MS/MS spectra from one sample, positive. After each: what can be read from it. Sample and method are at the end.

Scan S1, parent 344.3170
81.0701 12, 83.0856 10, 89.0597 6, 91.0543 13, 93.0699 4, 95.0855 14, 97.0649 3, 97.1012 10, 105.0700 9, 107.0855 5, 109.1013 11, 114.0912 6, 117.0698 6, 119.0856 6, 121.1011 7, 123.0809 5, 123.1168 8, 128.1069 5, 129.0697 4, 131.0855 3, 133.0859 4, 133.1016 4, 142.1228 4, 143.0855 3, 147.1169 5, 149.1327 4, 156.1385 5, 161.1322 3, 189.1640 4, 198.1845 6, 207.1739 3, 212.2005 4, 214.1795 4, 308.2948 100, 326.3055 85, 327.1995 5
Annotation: Ion C20H42NO3+, likely [M+H]+ of C20H41NO3; structure open. Eluted at 5.0 min.
Annotated peaks: 81.0701: C6H9+ | 83.0856: C6H11+ | 91.0543: C7H7+ | 93.0699: C7H9+ | 95.0855: C7H11+ | 97.1012: C7H13+ | 105.0700: C8H9+ | 107.0855: C8H11+ | 109.1013: C8H13+ | 114.0912: C6H12NO+ | 117.0698: C9H9+ | 119.0856: C9H11+ | 121.1011: C9H13+ | 123.0809: C8H11O+ | 123.1168: C9H15+ | 128.1069: C7H14NO+ | 133.1016: C10H13+ | 147.1169: C11H15+ | 149.1327: C11H17+ | 156.1385: C9H18NO+ | 198.1845: C12H24NO+ | 212.2005: C13H26NO+ | 214.1795: C12H24NO2+ | 308.2948: C20H38NO+ (loss of 2 H2O) | 326.3055: C20H40NO2+ (loss of H2O)

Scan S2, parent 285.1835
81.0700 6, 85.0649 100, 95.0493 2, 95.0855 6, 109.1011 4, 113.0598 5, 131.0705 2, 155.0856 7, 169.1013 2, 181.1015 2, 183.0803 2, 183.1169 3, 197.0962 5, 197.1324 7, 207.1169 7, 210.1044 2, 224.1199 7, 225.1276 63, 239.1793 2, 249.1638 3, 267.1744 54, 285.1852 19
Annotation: Ion formula C19H25O2+; adduct and structure open. Eluted at 5.0 min.
Annotated peaks: 81.0700: C6H9+ | 85.0649: C5H9O+ | 95.0855: C7H11+ | 113.0598: C6H9O2+ | 155.0856: C12H11+ | 197.0962: C14H13O+ (loss of C5H12O) | 197.1324: C15H17+ (loss of C4H8O2) | 207.1169: C16H15+ (loss of C3H10O2) | 225.1276: C16H17O+ (loss of C3H8O) | 267.1744: C19H23O+ (loss of H2O) | 285.1852: C19H25O2+ precursor

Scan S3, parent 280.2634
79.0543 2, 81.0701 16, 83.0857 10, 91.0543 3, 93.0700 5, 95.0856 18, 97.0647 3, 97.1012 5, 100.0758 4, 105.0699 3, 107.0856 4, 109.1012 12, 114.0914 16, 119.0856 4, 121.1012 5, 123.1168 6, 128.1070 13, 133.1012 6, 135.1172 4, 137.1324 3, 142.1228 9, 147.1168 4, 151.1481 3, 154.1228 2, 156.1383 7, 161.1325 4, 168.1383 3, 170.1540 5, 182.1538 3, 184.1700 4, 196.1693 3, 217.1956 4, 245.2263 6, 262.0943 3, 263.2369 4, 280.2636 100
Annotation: Ion formula C18H34NO+; adduct and structure open. Eluted at 5.0 min.
Annotated peaks: 79.0543: C6H7+ | 81.0701: C6H9+ | 83.0857: C6H11+ | 91.0543: C7H7+ | 93.0700: C7H9+ | 95.0856: C7H11+ | 97.0647: C6H9O+ | 97.1012: C7H13+ | 100.0758: C5H10NO+ | 105.0699: C8H9+ | 107.0856: C8H11+ | 109.1012: C8H13+ | 114.0914: C6H12NO+ | 119.0856: C9H11+ | 121.1012: C9H13+ | 123.1168: C9H15+ | 128.1070: C7H14NO+ | 133.1012: C10H13+ | 135.1172: C10H15+ | 137.1324: C10H17+ | 142.1228: C8H16NO+ | 147.1168: C11H15+ | 151.1481: C11H19+ | 154.1228: C9H16NO+ | 156.1383: C9H18NO+ | 168.1383: C10H18NO+ | 170.1540: C10H20NO+ | 182.1538: C11H20NO+ (loss of C7H14) | 184.1700: C11H22NO+ (loss of C7H12) | 196.1693: C12H22NO+ (loss of C6H12) | 217.1956: C16H25+ (loss of C2H9NO) | 245.2263: C18H29+ (loss of H2O + NH3) | 263.2369: C18H31O+ (loss of NH3) | 280.2636: C18H34NO+ precursor

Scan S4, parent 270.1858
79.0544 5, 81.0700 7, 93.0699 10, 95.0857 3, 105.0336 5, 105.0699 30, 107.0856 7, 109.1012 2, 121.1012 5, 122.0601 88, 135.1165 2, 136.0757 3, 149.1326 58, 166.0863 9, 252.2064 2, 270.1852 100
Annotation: Ion C18H24NO+, likely [M+H]+ of C18H23NO; structure open. Class: Benzene and substituted derivatives. Eluted at 5.1 min.
Annotated peaks: 79.0544: C6H7+ | 81.0700: C6H9+ | 93.0699: C7H9+ | 105.0336: C7H5O+ | 105.0699: C8H9+ | 107.0856: C8H11+ | 121.1012: C9H13+ | 122.0601: C7H8NO+ | 149.1326: C11H17+ | 270.1852: C18H24NO+ precursor

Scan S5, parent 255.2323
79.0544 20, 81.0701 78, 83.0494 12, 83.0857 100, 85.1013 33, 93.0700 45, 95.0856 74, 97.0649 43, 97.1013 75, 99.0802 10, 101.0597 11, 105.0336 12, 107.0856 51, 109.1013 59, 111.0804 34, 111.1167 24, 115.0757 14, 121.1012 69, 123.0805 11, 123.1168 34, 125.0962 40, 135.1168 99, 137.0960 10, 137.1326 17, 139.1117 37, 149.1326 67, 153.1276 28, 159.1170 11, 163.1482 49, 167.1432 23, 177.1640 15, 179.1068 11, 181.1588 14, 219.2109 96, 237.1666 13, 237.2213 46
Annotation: Ion formula C16H31O2+; adduct and structure open. Class: Fatty Acyls. Eluted at 5.1 min.
Annotated peaks: 79.0544: C6H7+ | 81.0701: C6H9+ | 83.0494: C5H7O+ | 83.0857: C6H11+ | 85.1013: C6H13+ | 93.0700: C7H9+ | 95.0856: C7H11+ | 97.0649: C6H9O+ | 97.1013: C7H13+ | 99.0802: C6H11O+ | 101.0597: C5H9O2+ | 107.0856: C8H11+ | 109.1013: C8H13+ | 111.0804: C7H11O+ | 111.1167: C8H15+ | 115.0757: C6H11O2+ | 121.1012: C9H13+ | 123.0805: C8H11O+ | 123.1168: C9H15+ | 125.0962: C8H13O+ | 135.1168: C10H15+ | 137.0960: C9H13O+ | 137.1326: C10H17+ | 139.1117: C9H15O+ | 153.1276: C10H17O+ | 167.1432: C11H19O+ (loss of C5H12O) | 177.1640: C13H21+ (loss of C3H10O2) | 181.1588: C12H21O+ (loss of C4H10O) | 219.2109: C16H27+ (loss of 2 H2O) | 237.2213: C16H29O+ (loss of H2O)

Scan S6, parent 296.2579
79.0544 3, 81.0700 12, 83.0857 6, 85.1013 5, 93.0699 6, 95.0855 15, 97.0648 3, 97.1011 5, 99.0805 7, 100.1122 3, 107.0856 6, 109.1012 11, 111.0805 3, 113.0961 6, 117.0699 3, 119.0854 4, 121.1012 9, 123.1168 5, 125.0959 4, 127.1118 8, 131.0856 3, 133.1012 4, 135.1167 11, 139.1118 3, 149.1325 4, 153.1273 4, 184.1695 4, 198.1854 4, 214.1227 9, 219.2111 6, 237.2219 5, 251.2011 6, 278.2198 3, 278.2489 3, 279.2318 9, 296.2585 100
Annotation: Ion formula C18H34NO2+; adduct and structure open. Eluted at 5.2 min.
Annotated peaks: 79.0544: C6H7+ | 81.0700: C6H9+ | 83.0857: C6H11+ | 85.1013: C6H13+ | 93.0699: C7H9+ | 95.0855: C7H11+ | 97.0648: C6H9O+ | 97.1011: C7H13+ | 99.0805: C6H11O+ | 107.0856: C8H11+ | 109.1012: C8H13+ | 111.0805: C7H11O+ | 113.0961: C7H13O+ | 117.0699: C9H9+ | 119.0854: C9H11+ | 121.1012: C9H13+ | 123.1168: C9H15+ | 125.0959: C8H13O+ | 127.1118: C8H15O+ | 131.0856: C10H11+ | 133.1012: C10H13+ | 135.1167: C10H15+ | 139.1118: C9H15O+ | 149.1325: C11H17+ | 153.1273: C10H17O+ | 184.1695: C11H22NO+ | 198.1854: C12H24NO+ (loss of C6H10O) | 219.2111: C16H27+ (loss of C2H7NO2) | 237.2219: C16H29O+ (loss of C2H5NO) | 251.2011: C16H27O2+ (loss of C2H7N) | 278.2489: C18H32NO+ (loss of H2O) | 279.2318: C18H31O2+ (loss of NH3) | 296.2585: C18H34NO2+ precursor

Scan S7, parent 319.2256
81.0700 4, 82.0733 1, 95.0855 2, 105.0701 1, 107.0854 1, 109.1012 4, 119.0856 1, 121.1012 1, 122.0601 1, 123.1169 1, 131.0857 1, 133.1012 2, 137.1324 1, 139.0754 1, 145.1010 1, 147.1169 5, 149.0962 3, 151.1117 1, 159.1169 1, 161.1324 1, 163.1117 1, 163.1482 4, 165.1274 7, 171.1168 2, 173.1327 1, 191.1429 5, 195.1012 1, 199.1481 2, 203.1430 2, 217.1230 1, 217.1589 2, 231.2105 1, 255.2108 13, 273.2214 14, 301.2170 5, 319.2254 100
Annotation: Ion formula C20H31O3+; adduct and structure open. Class: Prenol lipids. Eluted at 5.2 min.
Annotated peaks: 81.0700: C6H9+ | 95.0855: C7H11+ | 105.0701: C8H9+ | 107.0854: C8H11+ | 109.1012: C8H13+ | 119.0856: C9H11+ | 121.1012: C9H13+ | 123.1169: C9H15+ | 131.0857: C10H11+ | 133.1012: C10H13+ | 137.1324: C10H17+ | 139.0754: C8H11O2+ | 145.1010: C11H13+ | 147.1169: C11H15+ | 149.0962: C10H13O+ | 151.1117: C10H15O+ | 159.1169: C12H15+ | 161.1324: C12H17+ | 163.1117: C11H15O+ | 163.1482: C12H19+ | 165.1274: C11H17O+ | 171.1168: C13H15+ | 173.1327: C13H17+ | 191.1429: C13H19O+ | 195.1012: C11H15O3+ | 199.1481: C15H19+ | 203.1430: C14H19O+ | 217.1230: C14H17O2+ | 217.1589: C15H21O+ | 231.2105: C17H27+ (loss of C3H4O3) | 255.2108: C19H27+ (loss of CH2O2 + H2O) | 273.2214: C19H29O+ (loss of CH2O2) | 301.2170: C20H29O2+ (loss of H2O) | 319.2254: C20H31O3+ precursor

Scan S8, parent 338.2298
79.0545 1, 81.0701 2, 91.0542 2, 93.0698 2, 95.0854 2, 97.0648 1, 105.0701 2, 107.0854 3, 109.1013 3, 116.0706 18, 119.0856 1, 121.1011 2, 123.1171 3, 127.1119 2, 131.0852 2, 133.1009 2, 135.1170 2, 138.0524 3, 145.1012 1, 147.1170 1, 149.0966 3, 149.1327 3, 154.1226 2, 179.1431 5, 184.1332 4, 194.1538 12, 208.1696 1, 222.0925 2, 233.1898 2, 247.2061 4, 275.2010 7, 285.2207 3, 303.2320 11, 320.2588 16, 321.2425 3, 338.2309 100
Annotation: Ion C17H33NNaO4+, likely [M+Na]+ of C17H33NO4; structure open. Class: Fatty Acyls. Another ion of the same compound would help confirm this. Eluted at 5.2 min.
Annotated peaks: 79.0545: C6H7+ | 81.0701: C6H9+ | 91.0542: C7H7+ | 93.0698: C7H9+ | 95.0854: C7H11+ | 97.0648: C6H9O+ | 105.0701: C8H9+ | 107.0854: C8H11+ | 109.1013: C8H13+ | 116.0706: C5H10NO2+ | 119.0856: C9H11+ | 121.1011: C9H13+ | 123.1171: C9H15+ | 127.1119: C8H15O+ | 131.0852: C10H11+ | 133.1009: C10H13+ | 135.1170: C10H15+ | 138.0524: C5H9NNaO2+ | 145.1012: C11H13+ | 147.1170: C11H15+ | 149.0966: C10H13O+ | 149.1327: C11H17+ | 154.1226: C9H16NO+ | 179.1431: C12H19O+ | 184.1332: C10H18NO2+ | 194.1538: C12H20NO+ | 208.1696: C13H22NO+ | 247.2061: C17H27O+ (loss of H6NNaO3) | 338.2309: C17H33NNaO4+ precursor

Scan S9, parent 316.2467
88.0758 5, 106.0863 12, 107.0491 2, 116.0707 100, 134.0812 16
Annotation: Ion formula C17H34NO4+; adduct and structure open. Class: Fatty Acyls. Eluted at 5.2 min.
Annotated peaks: 88.0758: C4H10NO+ | 106.0863: C4H12NO2+ | 116.0707: C5H10NO2+ | 134.0812: C5H12NO3+

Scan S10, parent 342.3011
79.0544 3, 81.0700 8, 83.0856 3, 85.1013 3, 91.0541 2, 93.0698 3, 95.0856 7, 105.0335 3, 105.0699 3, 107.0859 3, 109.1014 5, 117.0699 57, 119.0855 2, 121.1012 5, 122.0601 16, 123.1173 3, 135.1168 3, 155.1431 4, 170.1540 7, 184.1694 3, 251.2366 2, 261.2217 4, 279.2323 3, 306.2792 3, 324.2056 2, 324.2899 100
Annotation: Ion C20H40NO3+, likely [M+H]+ of C20H39NO3; structure open. Eluted at 5.2 min.
Annotated peaks: 81.0700: C6H9+ | 95.0856: C7H11+ | 109.1014: C8H13+ | 117.0699: C9H9+ | 121.1012: C9H13+ | 122.0601: C7H8NO+ | 155.1431: C10H19O+ | 170.1540: C10H20NO+ | 261.2217: C18H29O+ (loss of C2H11NO2) | 324.2899: C20H38NO2+ (loss of H2O)

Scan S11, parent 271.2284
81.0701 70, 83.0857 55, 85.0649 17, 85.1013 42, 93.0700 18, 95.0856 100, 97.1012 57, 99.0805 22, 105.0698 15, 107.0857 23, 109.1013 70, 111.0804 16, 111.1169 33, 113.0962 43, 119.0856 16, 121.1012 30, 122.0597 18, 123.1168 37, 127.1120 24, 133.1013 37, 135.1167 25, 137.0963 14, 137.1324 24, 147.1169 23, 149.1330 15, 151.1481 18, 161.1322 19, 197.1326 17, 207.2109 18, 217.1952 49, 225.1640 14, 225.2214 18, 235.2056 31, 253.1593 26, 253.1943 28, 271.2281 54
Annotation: Ion C16H31O3+, likely [M+H]+ of C16H30O3; structure open. Eluted at 5.2 min.
Annotated peaks: 81.0701: C6H9+ | 83.0857: C6H11+ | 85.0649: C5H9O+ | 85.1013: C6H13+ | 93.0700: C7H9+ | 95.0856: C7H11+ | 97.1012: C7H13+ | 99.0805: C6H11O+ | 105.0698: C8H9+ | 107.0857: C8H11+ | 109.1013: C8H13+ | 111.0804: C7H11O+ | 111.1169: C8H15+ | 113.0962: C7H13O+ | 119.0856: C9H11+ | 121.1012: C9H13+ | 123.1168: C9H15+ | 127.1120: C8H15O+ | 133.1013: C10H13+ | 135.1167: C10H15+ | 137.0963: C9H13O+ | 137.1324: C10H17+ | 147.1169: C11H15+ | 149.1330: C11H17+ | 151.1481: C11H19+ | 207.2109: C15H27+ (loss of CH2O2 + H2O) | 217.1952: C16H25+ (loss of 3 H2O) | 225.2214: C15H29O+ (loss of CH2O2) | 235.2056: C16H27O+ (loss of 2 H2O) | 271.2281: C16H31O3+ precursor

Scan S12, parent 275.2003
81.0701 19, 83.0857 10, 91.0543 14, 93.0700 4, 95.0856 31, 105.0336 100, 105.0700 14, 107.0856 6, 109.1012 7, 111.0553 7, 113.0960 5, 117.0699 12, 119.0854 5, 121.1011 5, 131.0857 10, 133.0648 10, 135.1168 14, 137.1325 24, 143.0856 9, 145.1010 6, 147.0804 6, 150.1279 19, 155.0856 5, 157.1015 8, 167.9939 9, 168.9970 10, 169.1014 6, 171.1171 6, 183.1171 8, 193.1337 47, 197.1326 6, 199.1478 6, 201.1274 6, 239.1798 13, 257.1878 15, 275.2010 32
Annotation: Ion formula C18H27O2+; adduct and structure open. Eluted at 5.3 min.
Annotated peaks: 81.0701: C6H9+ | 83.0857: C6H11+ | 91.0543: C7H7+ | 93.0700: C7H9+ | 95.0856: C7H11+ | 105.0336: C7H5O+ | 105.0700: C8H9+ | 107.0856: C8H11+ | 109.1012: C8H13+ | 113.0960: C7H13O+ | 117.0699: C9H9+ | 119.0854: C9H11+ | 121.1011: C9H13+ | 131.0857: C10H11+ | 133.0648: C9H9O+ | 135.1168: C10H15+ | 137.1325: C10H17+ | 143.0856: C11H11+ | 145.1010: C11H13+ | 147.0804: C10H11O+ | 157.1015: C12H13+ | 171.1171: C13H15+ | 197.1326: C15H17+ (loss of C3H10O2) | 199.1478: C15H19+ (loss of C3H8O2) | 201.1274: C14H17O+ (loss of C4H10O) | 239.1798: C18H23+ (loss of 2 H2O) | 257.1878: C18H25O+ (loss of H2O) | 275.2010: C18H27O2+ precursor

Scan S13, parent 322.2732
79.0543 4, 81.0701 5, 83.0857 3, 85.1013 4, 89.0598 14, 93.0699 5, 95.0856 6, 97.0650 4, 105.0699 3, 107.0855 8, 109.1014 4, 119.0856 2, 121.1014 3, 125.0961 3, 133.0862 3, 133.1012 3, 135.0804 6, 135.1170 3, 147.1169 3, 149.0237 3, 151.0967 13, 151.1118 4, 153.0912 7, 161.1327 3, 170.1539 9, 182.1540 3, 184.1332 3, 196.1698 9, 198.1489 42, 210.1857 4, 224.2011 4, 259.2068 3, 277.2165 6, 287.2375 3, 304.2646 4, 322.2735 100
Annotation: Ion formula C20H36NO2+; adduct and structure open. Eluted at 5.4 min.
Annotated peaks: 79.0543: C6H7+ | 81.0701: C6H9+ | 83.0857: C6H11+ | 85.1013: C6H13+ | 93.0699: C7H9+ | 95.0856: C7H11+ | 97.0650: C6H9O+ | 105.0699: C8H9+ | 107.0855: C8H11+ | 109.1014: C8H13+ | 119.0856: C9H11+ | 121.1014: C9H13+ | 125.0961: C8H13O+ | 133.1012: C10H13+ | 135.0804: C9H11O+ | 135.1170: C10H15+ | 147.1169: C11H15+ | 151.1118: C10H15O+ | 153.0912: C9H13O2+ | 161.1327: C12H17+ | 170.1539: C10H20NO+ | 182.1540: C11H20NO+ | 184.1332: C10H18NO2+ | 196.1698: C12H22NO+ | 198.1489: C11H20NO2+ | 210.1857: C13H24NO+ | 224.2011: C14H26NO+ (loss of C6H10O) | 259.2068: C18H27O+ (loss of C2H9NO) | 277.2165: C18H29O2+ (loss of C2H7N) | 287.2375: C20H31O+ (loss of H2O + NH3) | 304.2646: C20H34NO+ (loss of H2O) | 322.2735: C20H36NO2+ precursor

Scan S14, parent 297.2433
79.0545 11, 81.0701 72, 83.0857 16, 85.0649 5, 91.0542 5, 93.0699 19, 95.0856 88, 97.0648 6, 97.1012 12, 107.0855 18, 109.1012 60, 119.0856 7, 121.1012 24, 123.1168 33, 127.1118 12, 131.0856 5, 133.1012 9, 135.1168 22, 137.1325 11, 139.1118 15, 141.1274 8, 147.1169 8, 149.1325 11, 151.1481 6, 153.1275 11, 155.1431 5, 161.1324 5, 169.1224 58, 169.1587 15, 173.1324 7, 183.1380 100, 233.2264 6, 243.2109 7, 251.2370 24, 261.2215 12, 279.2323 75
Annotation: Ion formula C18H33O3+; adduct and structure open. Eluted at 5.4 min.
Annotated peaks: 79.0545: C6H7+ | 81.0701: C6H9+ | 83.0857: C6H11+ | 85.0649: C5H9O+ | 91.0542: C7H7+ | 93.0699: C7H9+ | 95.0856: C7H11+ | 97.0648: C6H9O+ | 97.1012: C7H13+ | 107.0855: C8H11+ | 109.1012: C8H13+ | 119.0856: C9H11+ | 121.1012: C9H13+ | 123.1168: C9H15+ | 127.1118: C8H15O+ | 131.0856: C10H11+ | 133.1012: C10H13+ | 135.1168: C10H15+ | 137.1325: C10H17+ | 139.1118: C9H15O+ | 141.1274: C9H17O+ | 147.1169: C11H15+ | 149.1325: C11H17+ | 151.1481: C11H19+ | 153.1275: C10H17O+ | 155.1431: C10H19O+ | 161.1324: C12H17+ | 169.1224: C10H17O2+ | 169.1587: C11H21O+ | 183.1380: C11H19O2+ | 233.2264: C17H29+ (loss of CH2O2 + H2O) | 243.2109: C18H27+ (loss of 3 H2O) | 251.2370: C17H31O+ (loss of CH2O2) | 261.2215: C18H29O+ (loss of 2 H2O) | 279.2323: C18H31O2+ (loss of H2O)

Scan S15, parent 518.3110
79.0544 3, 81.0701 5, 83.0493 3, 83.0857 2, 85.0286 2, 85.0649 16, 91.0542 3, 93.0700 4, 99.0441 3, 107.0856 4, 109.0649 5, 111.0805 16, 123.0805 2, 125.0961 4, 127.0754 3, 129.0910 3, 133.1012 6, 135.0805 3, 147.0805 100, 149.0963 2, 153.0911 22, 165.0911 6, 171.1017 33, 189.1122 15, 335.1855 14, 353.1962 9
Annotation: Ion C29H44NO7+, likely [M+NH4]+ of C29H40O7; structure open. Eluted at 5.4 min.
Annotated peaks: 81.0701: C6H9+ | 85.0649: C5H9O+ | 93.0700: C7H9+ | 109.0649: C7H9O+ | 111.0805: C7H11O+ | 125.0961: C8H13O+ | 133.1012: C10H13+ | 147.0805: C10H11O+ | 153.0911: C9H13O2+ | 165.0911: C10H13O2+ | 171.1017: C9H15O3+ | 189.1122: C9H17O4+ | 335.1855: C19H27O5+ | 353.1962: C19H29O6+

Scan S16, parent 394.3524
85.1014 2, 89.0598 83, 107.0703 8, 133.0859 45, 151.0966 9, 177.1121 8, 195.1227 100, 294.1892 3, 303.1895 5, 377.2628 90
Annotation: Ion C21H48NO5+, likely [M+NH4]+ of C21H44O5; structure open. Class: Organooxygen compounds. Eluted at 5.6 min.
Possible structures for C21H44O5 [M+NH4]+ (probability): 2-[2-[2-(2-tridecoxyethoxy)ethoxy]ethoxy]ethanol, CCCCCCCCCCCCCOCCOCCOCCOCCO: 13% | 2-[2-[2-(2-tridecan-7-yloxyethoxy)ethoxy]ethoxy]ethanol, CCCCCCC(CCCCCC)OCCOCCOCCOCCO: 6% | CCCCCCCCCCCC(C)OCCOCCOCCOCCO (in silico): 4% | none of these: 77%
Annotated peaks: 107.0703: C4H11O3+ | 151.0966: C6H15O4+ | 195.1227: C8H19O5+

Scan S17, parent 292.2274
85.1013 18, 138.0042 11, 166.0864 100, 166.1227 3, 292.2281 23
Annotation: Ion C18H30NO2+, likely [M+H]+ of C18H29NO2; structure open. Eluted at 5.6 min.
Possible structures for C18H29NO2 [M+H]+ (probability): 2-(nonan-2-ylamino)-3-phenylpropanoic acid, CCCCCCCC(C)NC(Cc1ccccc1)C(=O)O: 24% | none of these: 76%
Annotated peaks: 85.1013: C6H13+ | 166.0864: C9H12NO2+ | 292.2281: C18H30NO2+ precursor

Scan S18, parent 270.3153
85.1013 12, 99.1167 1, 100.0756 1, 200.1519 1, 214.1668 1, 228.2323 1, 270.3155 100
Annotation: Ion formula C18H40N+; adduct and structure open. Class: Organonitrogen compounds. Eluted at 5.6 min.
Annotated peaks: 85.1013: C6H13+ | 99.1167: C7H15+ | 270.3155: C18H40N+ precursor

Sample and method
Organism: Marinobacter
Mass spectrometer: Q Exactive
Preparation in this study: C18 reversed-phase UHPLC on a Thermo Q Exactive, positive polarity data-dependent MS/MS.
Project: Bacterial inhibitory zone exp 20190118
